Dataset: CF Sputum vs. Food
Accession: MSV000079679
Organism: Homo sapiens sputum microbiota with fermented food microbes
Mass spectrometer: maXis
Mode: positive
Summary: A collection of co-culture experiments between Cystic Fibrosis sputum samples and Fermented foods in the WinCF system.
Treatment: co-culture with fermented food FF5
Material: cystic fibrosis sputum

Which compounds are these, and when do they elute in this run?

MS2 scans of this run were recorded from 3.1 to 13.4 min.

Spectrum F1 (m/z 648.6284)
strong (>30%): 264.2678
medium (5-30%): 252.2697 [C17H34N+] 265.2728 282.2800 [C18H36NO+] 283.2839 297.2466 612.6052 630.6189 [C42H80NO2+ (H2O lost)] 634.6240 645.5703 646.5536 646.6306
weak (<5%): 81.0687 120.0484 125.0745 137.0599 [C8H9O2+] 141.1320 197.1147 247.2429 255.2380 320.9496 367.2398 600.5995 601.3575 616.6064 633.6383 644.9026 645.4400
Annotation: Fragments are those of a ceramide. Mass fits Cer 18:1;O2/24:1, C42H81NO3, as [M+H]+. RT = 11.1 min

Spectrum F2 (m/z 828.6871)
strong (>30%): 184.0735
medium (5-30%): 185.0747 264.2683 265.2728 630.6185 [C42H80NO2+] 631.6248 648.6334 689.6470 [C45H85O4+] 690.6391 [C44H84NO4+]
weak (<5%): 124.9985 186.0709 283.2837 618.6155 619.6206 632.6279 649.6315 810.6884 813.6934
Annotation: Level 3: PC O-40:2 | C48H94NO7P | [M+H]+. RT = 7.7 min

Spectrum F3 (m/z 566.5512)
strong (>30%): 264.2686
medium (5-30%): 236.2373 [C16H30N+] 252.2699 [C17H34N+] 265.2724 282.2782 [C18H36NO+] 284.2928 548.5384 [C36H70NO2+ (H2O lost)]
weak (<5%): 253.2724 283.2813 292.2964
Annotation: ceramide; Cer 18:1;O2/18:0; C36H71NO3; [M+H]+. RT = 12.6 min

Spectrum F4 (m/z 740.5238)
strong (>30%): 184.0740 599.5046 [C39H67O4+] 600.5097 603.5392 740.5215 [C41H75NO8P+ (precursor)]
medium (5-30%): 86.0951 91.0523 93.0702 [C7H9+] 113.1337 120.9648 157.0999 164.0075 181.0920 227.2021 239.2355 258.2516 309.2886 313.2762 [C22H35N+•] 314.2788 330.2776 394.2455 577.5177 [C37H69O4+] 578.5209 598.1069 601.5015 683.4574 697.4770 698.4800 [C38H69NO8P+ (C3H6 lost)]
Annotation: Ion formula C41H75NO8P+; adduct and structure open. Likely class: Glycerophospholipids. Estimated probability 0.99. RT = 12.9 min

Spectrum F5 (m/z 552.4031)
strong (>30%): 270.2787 [C17H36NO+] 311.2955 [C20H39O2+] 411.3822 [C26H51O3+] 412.3878 550.6293
medium (5-30%): 93.0720 105.0706 [C8H9+] 112.1189 121.0591 135.1192 159.1357 175.1205 184.1137 211.0531 [C10H12O3P+] 213.1317 219.1341 221.1928 240.2377 282.2808 [C18H36NO+] 283.2691 298.3145 309.2728 310.2924 354.3017 [C21H40NO3+] 355.3598 413.3890 504.5486 549.4408
Annotation: lysophosphatidylethanolamine; LPE 23:0; C28H58NO7P; [M+H]+. RT = 9.3 min

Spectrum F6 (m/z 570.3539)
strong (>30%): 184.0723
medium (5-30%): 85.1018 [C6H13+] 104.1064 [C5H14NO+] 124.9979 133.1024 [C10H13+] 146.9877 162.1285 [C11H16N+] 170.0879 170.1475 185.0800 187.0842 198.7870 223.0797 223.1717 231.1298 265.1776 272.2910 282.2737 330.2391 355.0648 361.2267 363.2869 432.1336 437.1189 481.2251 509.2709 552.3426 568.2546
Annotation: Level 3: LPC 22:5 | C30H52NO7P | [M+H]+. RT = 6.7 min

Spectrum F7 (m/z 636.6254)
strong (>30%): 264.2683 495.4393
medium (5-30%): 83.0838 95.0836 101.0706 109.0978 132.1022 [C6H14NO2+] 184.0672 197.1915 225.2221 [C15H29O+] 226.2376 240.2261 250.2535 [C17H32N+] 251.2551 252.2673 253.2671 265.2716 268.3015 [C18H38N+] 271.2814 282.2780 283.2655 283.2890 311.3059 496.4458 497.4491 618.6228 619.6170 634.5971
Annotation: Lipid: Cer 18:1;O2/23:0 (C41H81NO3, [M+H]+). RT = 11.1 min

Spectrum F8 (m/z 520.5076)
strong (>30%): 184.0721 264.2685 282.2744
medium (5-30%): 105.0704 [C8H9+] 121.0696 135.1190 151.1098 164.0782 167.1043 171.0303 171.1161 187.0000 211.2118 221.2280 238.1684 249.1111 252.2647 253.1179 258.0116 264.3174 297.9896 305.1314 351.2287 405.3156 443.5176 444.1499 471.3441 475.3402
Annotation: ceramide; Cer 18:1;O2/16:0; C34H67NO3; [M+H-H2O]+. RT = 8.4 min
